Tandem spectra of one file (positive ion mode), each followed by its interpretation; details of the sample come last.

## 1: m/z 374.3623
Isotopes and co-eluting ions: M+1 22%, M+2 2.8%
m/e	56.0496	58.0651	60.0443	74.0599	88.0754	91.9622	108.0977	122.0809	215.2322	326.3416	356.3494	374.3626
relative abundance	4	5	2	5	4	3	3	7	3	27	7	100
label	C3H6N+	C3H8N+	C2H6NO+	C3H8NO+	C4H10NO+	-	-	C4H12NO3+	-	C21H44NO+	-	precursor
Assignment: The ion is C22H48NO3+. Elutes at 10.3 min. Energy setting: 30.
Chance of each structure for C22H48NO3 [M]+: hydroxy-bis(2-hydroxyethyl)-octadecylazanium, CCCCCCCCCCCCCCCCCC[N+](O)(CCO)CCO 0.30; CCCCCCCCCCCCCCCCCC[N+](CO)(CO)CCO (in silico) 0.08; none of these 0.62

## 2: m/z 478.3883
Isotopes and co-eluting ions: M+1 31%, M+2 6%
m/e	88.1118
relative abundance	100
label	C5H14N+
Assignment: Tentative composition C29H52NO4+. Elutes at 13.2 min. Energy setting: 30.

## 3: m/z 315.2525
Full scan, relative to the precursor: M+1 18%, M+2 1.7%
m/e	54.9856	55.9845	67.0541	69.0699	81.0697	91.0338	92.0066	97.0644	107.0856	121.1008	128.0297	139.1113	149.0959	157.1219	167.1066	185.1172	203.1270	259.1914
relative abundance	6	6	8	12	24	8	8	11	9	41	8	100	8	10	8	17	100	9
label	-	-	C5H7+	C5H9+	C6H9+	-	-	C6H9O+	C8H11+	C9H13+	-	C9H15O+	C10H13O+	C9H17O2+ from *CCCCC(=O)OCCCC	C10H15O2+	C10H17O3+	C10H19O4+	-
Assignment: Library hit: Dibutyl sebacate; C18H34O4; [M+H]+; CCCCOC(=O)CCCCCCCCC(=O)OCCCC. Class: Fatty Acyls. Elutes at 10.9 min. Energy setting: 30.

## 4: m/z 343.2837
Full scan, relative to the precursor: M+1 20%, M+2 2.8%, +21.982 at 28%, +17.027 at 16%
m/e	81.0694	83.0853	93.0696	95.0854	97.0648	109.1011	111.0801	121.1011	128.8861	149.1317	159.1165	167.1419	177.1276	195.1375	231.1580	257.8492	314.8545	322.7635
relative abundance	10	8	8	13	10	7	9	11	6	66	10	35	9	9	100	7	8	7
label	C6H9+	C6H11+	C7H9+	C7H11+	C6H9O+	C8H13+	C7H11O+	C9H13+	-	C11H17+	C12H15+	C11H19O+	C12H17O+	-	C12H23O4+	-	-	-
Assignment: Likely formula C20H38O4 ([M+H]+, ion C20H39O4+). Likely class: Fatty Acyls. Elutes at 12.6 min. Energy setting: 30.
Chance of each structure for C20H38O4 [M+H]+: dibutyl dodecanedioate, CCCCOC(=O)CCCCCCCCCCC(=O)OCCCC 0.24; bis(2-methylpropyl) dodecanedioate, CC(C)COC(=O)CCCCCCCCCCC(=O)OCC(C)C 0.06; none of these 0.70

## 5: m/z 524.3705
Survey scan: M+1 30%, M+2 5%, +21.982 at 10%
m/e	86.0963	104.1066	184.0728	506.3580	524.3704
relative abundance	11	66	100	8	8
label	C5H12N+	C5H14NO+	C5H15NO4P+	C26H53NO6P+	precursor
Assignment: lysophosphatidylcholine; LPC 18:0; C26H54NO7P; [M+H]+. Elutes at 11.5 min. Energy setting: 30.

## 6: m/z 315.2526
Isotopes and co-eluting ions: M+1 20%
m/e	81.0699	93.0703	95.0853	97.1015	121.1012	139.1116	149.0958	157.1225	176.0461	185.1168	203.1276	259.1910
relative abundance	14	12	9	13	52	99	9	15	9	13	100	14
label	C6H9+	C7H9+	C7H11+	C7H13+	C9H13+	C9H15O+	C10H13O+	C9H17O2+ from *CCCCC(=O)OCCCC	-	C10H17O3+	C10H19O4+	-
Assignment: Neutral formula C18H34O4 ([M+H]+); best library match Dibutyl sebacate, SMILES CCCCOC(=O)CCCCCCCCC(=O)OCCCC. Class: Lipids and lipid-like molecules > Fatty Acyls. Elutes at 10.4 min. Energy setting: 30.

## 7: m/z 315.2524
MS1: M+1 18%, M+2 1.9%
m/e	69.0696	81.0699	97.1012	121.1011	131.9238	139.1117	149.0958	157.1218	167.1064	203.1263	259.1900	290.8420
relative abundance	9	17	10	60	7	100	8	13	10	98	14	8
label	C5H9+	C6H9+	C7H13+	C9H13+	-	C9H15O+	C10H13O+	C9H17O2+ from *CCCCC(=O)OCCCC	C10H15O2+	-	C14H27O4+ from *OC(=O)CCCCCCCCC(=O)OCCCC	-
Assignment: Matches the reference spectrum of Dibutyl sebacate. Formula C18H34O4, ion [M+H]+, structure C(CCCCC(=O)OCCCC)CCCC(=O)OCCCC. Class: Lipids and lipid-like molecules / Fatty Acyls. Elutes at 10.5 min. Energy setting: 30.

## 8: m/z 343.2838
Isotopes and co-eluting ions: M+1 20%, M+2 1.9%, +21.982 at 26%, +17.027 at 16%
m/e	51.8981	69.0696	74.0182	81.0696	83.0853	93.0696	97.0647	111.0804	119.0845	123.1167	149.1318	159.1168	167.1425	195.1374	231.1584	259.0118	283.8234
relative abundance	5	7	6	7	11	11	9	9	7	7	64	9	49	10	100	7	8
label	-	C5H9+	-	C6H9+	C6H11+	C7H9+	C6H9O+	C7H11O+	C9H11+	C9H15+	C11H17+	C12H15+	C11H19O+	-	C12H23O4+	-	-
Assignment: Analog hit: Dibutyl sebacate | CCCCOC(=O)CCCCCCCCC(=O)OCCCC | [M+H]+ | delta +28.0313 | +C2H4. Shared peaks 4, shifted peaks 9. Ion C20H39O4+, neutral C20H38O4. Treat the relationship as a lead only. Elutes at 12.5 min. Energy setting: 30.

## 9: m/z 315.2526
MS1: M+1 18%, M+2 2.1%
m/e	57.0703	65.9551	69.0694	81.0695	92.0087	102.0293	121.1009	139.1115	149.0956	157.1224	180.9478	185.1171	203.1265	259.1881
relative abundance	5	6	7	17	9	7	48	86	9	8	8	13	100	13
label	-	-	C5H9+	C6H9+	-	-	C9H13+	C9H15O+	C10H13O+	C9H17O2+ from *CCCCC(=O)OCCCC	-	C10H17O3+	C10H19O4+	-
Assignment: [M+H]+ of Dibutyl sebacate (C18H34O4); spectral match. CCCCOC(=O)CCCCCCCCC(=O)OCCCC. Compound class: Lipids and lipid-like molecules > Fatty Acyls. Elutes at 10.7 min. Energy setting: 30.

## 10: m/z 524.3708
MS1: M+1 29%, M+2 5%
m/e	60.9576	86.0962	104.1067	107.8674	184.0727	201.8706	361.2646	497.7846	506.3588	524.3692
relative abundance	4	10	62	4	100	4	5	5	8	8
label	-	C5H12N+	C5H14NO+	-	C5H15NO4P+	-	-	-	C26H53NO6P+	precursor
Assignment: lysophosphatidylcholine; LPC 18:0; C26H54NO7P; [M+H]+. The spectrum gives chain length, not branching or attachment site. Elutes at 10.9 min. Energy setting: 30.

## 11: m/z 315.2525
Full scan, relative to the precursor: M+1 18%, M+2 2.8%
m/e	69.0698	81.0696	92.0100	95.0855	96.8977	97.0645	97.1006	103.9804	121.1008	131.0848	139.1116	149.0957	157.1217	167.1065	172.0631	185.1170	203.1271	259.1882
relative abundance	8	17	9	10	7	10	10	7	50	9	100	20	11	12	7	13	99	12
label	C5H9+	C6H9+	-	C7H11+	-	C6H9O+	C7H13+	-	C9H13+	C10H11+	C9H15O+	C10H13O+	C9H17O2+ from *CCCCC(=O)OCCCC	C10H15O2+	-	C10H17O3+	C10H19O4+	-
Assignment: Neutral formula C18H34O4 ([M+H]+); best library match Dibutyl sebacate, SMILES CCCCOC(=O)CCCCCCCCC(=O)OCCCC. Belongs to Fatty Acyls. Elutes at 10.8 min. Energy setting: 30.

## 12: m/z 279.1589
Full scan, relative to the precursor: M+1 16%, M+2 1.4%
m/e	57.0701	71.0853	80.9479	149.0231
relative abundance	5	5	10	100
label	C4H9+	C5H11+	-	C8H5O3+
Assignment: The ion is C16H23O4+. Likely class: Benzene and substituted derivatives. Elutes at 10.1 min. Energy setting: 30.

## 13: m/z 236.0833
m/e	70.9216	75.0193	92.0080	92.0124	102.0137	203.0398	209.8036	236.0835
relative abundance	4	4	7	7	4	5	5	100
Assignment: Unknown. Elutes at 13.6 min. Energy setting: 30.

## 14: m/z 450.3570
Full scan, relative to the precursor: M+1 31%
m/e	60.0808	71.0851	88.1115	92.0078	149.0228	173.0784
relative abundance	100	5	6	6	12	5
label	C3H10N+	C5H11+	C5H14N+	-	C8H5O3+	-
Assignment: Tentative composition C27H48NO4+. Elutes at 13.3 min. Energy setting: 30.

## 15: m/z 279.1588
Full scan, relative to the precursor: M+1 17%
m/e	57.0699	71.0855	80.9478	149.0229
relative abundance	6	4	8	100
label	C4H9+	C5H11+	-	C8H5O3+
Assignment: The ion is C16H23O4+. Likely class: Benzene and substituted derivatives. Elutes at 11.1 min. Energy setting: 30.

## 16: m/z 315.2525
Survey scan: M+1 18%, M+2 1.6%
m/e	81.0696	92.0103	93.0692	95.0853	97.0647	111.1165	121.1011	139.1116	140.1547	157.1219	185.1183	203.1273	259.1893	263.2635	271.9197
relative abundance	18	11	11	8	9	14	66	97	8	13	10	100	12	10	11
label	C6H9+	-	C7H9+	C7H11+	C6H9O+	C8H15+	C9H13+	C9H15O+	-	C9H17O2+ from *CCCCC(=O)OCCCC	-	C10H19O4+	C14H27O4+ from *OC(=O)CCCCCCCCC(=O)OCCCC	-	-
Assignment: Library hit: Dibutyl sebacate; C18H34O4; [M+H]+; C(CCC)OC(=O)CCCCCCCCC(=O)OCCCC. Compound class: Lipids and lipid-like molecules > Fatty Acyls. Elutes at 11.5 min. Energy setting: 30.

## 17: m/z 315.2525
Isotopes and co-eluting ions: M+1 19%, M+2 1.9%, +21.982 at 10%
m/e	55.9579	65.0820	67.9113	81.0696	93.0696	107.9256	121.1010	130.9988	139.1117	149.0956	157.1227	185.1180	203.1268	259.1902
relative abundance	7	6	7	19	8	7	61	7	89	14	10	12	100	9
label	-	-	-	C6H9+	C7H9+	-	C9H13+	-	C9H15O+	C10H13O+	C9H17O2+ from *CCCCC(=O)OCCCC	-	C10H19O4+	C14H27O4+ from *OC(=O)CCCCCCCCC(=O)OCCCC
Assignment: C18H34O4, seen as [M+H]+. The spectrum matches Dibutyl sebacate, CCCCOC(=O)CCCCCCCCC(=O)OCCCC (MSI level 2). Belongs to Fatty Acyls. Elutes at 11.3 min. Energy setting: 30.

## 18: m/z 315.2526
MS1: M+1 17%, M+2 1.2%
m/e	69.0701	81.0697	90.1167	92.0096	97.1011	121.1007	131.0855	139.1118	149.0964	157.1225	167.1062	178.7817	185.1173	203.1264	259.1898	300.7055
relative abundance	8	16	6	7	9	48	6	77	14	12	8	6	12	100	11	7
label	C5H9+	C6H9+	-	-	C7H13+	C9H13+	C10H11+	C9H15O+	C10H13O+	C9H17O2+ from *CCCCC(=O)OCCCC	C10H15O2+	-	C10H17O3+	C10H19O4+	C14H27O4+ from *OC(=O)CCCCCCCCC(=O)OCCCC	-
Assignment: C18H34O4, seen as [M+H]+. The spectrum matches Dibutyl sebacate, CCCCOC(=O)CCCCCCCCC(=O)OCCCC (MSI level 2). (Fatty Acyls). Elutes at 10.1 min. Energy setting: 30.

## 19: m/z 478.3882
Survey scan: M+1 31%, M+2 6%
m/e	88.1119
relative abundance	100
label	C5H14N+
Assignment: The ion is C29H52NO4+. Likely class: Steroids and steroid derivatives. Elutes at 12.7 min. Energy setting: 30.

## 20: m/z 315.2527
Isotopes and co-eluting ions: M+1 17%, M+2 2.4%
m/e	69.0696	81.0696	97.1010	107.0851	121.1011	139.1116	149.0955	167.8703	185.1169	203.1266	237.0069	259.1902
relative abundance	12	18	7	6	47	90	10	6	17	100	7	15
label	C5H9+	C6H9+	C7H13+	C8H11+	C9H13+	C9H15O+	C10H13O+	-	C10H17O3+	C10H19O4+	-	C14H27O4+ from *OC(=O)CCCCCCCCC(=O)OCCCC
Assignment: [M+H]+, C18H34O4, CCCCOC(=O)CCCCCCCCC(=O)OCCCC, Dibutyl sebacate [level 2] Stereochemistry is not determined. Belongs to Lipids and lipid-like molecules / Fatty Acyls. Elutes at 10.0 min. Energy setting: 30.

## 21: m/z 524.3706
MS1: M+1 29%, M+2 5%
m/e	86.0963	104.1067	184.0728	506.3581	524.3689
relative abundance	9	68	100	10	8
label	C5H12N+	C5H14NO+	C5H15NO4P+	C26H53NO6P+	precursor
Assignment: Fragments are those of a lysophosphatidylcholine. Mass fits LPC 18:0, C26H54NO7P, as [M+H]+. Elutes at 11.6 min. Energy setting: 30.

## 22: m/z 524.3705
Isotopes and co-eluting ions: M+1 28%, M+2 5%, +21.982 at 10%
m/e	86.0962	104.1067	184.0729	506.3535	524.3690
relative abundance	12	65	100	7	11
label	C5H12N+	C5H14NO+	C5H15NO4P+	-	precursor
Assignment: Fragments are those of a lysophosphatidylcholine. Mass fits LPC 18:0, C26H54NO7P, as [M+H]+. Elutes at 11.2 min. Energy setting: 30.

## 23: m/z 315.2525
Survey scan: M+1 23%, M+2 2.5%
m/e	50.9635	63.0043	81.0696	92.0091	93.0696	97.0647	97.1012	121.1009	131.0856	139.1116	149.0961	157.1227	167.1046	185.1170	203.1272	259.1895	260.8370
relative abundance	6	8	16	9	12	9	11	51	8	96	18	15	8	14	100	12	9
label	-	-	C6H9+	-	C7H9+	C6H9O+	C7H13+	C9H13+	C10H11+	C9H15O+	C10H13O+	C9H17O2+ from *CCCCC(=O)OCCCC	-	C10H17O3+	C10H19O4+	C14H27O4+ from *OC(=O)CCCCCCCCC(=O)OCCCC	-
Assignment: [M+H]+ of Dibutyl sebacate (C18H34O4); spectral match. CCCCOC(=O)CCCCCCCCC(=O)OCCCC. Class: Lipids and lipid-like molecules > Fatty Acyls. Elutes at 11.1 min. Energy setting: 30.

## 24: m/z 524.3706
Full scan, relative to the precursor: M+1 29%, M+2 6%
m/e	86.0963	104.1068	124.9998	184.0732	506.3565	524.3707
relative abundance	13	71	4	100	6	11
label	C5H12N+	C5H14NO+	C2H6O4P+	C5H15NO4P+	-	precursor
Assignment: LPC 18:0, C26H54NO7P, [M+H]+; lysophosphatidylcholine by its class-specific fragments. Elutes at 11.1 min. Energy setting: 30.

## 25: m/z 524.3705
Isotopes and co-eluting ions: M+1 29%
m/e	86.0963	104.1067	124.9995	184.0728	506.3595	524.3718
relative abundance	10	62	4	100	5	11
label	C5H12N+	C5H14NO+	C2H6O4P+	C5H15NO4P+	C26H53NO6P+	precursor
Assignment: [M+H]+ of LPC 18:0, C26H54NO7P (rule-based lipid annotation). Elutes at 11.0 min. Energy setting: 30.

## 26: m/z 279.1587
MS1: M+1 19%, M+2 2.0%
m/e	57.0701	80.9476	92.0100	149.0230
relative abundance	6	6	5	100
label	C4H9+	-	-	C8H5O3+
Assignment: The ion is C16H23O4+. Likely class: Benzene and substituted derivatives. Elutes at 12.7 min. Energy setting: 30.

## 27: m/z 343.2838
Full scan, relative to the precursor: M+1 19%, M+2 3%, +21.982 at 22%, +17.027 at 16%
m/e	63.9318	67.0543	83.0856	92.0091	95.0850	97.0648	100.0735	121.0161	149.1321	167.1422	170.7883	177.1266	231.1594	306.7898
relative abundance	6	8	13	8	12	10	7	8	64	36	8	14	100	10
label	-	C5H7+	C6H11+	-	C7H11+	C6H9O+	-	-	C11H17+	C11H19O+	-	C12H17O+	C12H23O4+	-
Assignment: Likely formula C20H38O4 ([M+H]+, ion C20H39O4+). Likely class: Fatty Acyls. Elutes at 12.8 min. Energy setting: 30.
Chance of each structure for C20H38O4 [M+H]+: dibutyl dodecanedioate, CCCCOC(=O)CCCCCCCCCCC(=O)OCCCC 0.24; bis(2-methylpropyl) dodecanedioate, CC(C)COC(=O)CCCCCCCCCCC(=O)OCC(C)C 0.06; none of these 0.70

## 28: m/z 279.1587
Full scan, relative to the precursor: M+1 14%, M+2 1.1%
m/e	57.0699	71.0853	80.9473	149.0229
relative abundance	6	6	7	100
label	C4H9+	C5H11+	-	C8H5O3+
Assignment: The ion is C16H23O4+. Likely class: Benzene and substituted derivatives. Elutes at 12.0 min. Energy setting: 30.

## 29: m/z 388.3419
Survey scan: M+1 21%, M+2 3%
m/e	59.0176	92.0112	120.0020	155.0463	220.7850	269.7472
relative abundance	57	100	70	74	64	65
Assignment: Unassigned. Elutes at 12.8 min. Energy setting: 30.

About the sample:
Sample origin: Mus musculus
MS platform: Thermo Q Exactive Orbitrap
Preparation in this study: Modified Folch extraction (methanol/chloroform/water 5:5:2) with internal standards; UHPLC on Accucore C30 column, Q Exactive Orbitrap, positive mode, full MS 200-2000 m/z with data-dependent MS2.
Sample metadata: time: 96 h; material: differentiated adipocytes (cultured cells); genotype: Bckdha knockout; dose: 100 uM; cobalamin: 500 nM; treatment: iso-FA 16:0[D7] tracer; strain: 3T3-L1
Data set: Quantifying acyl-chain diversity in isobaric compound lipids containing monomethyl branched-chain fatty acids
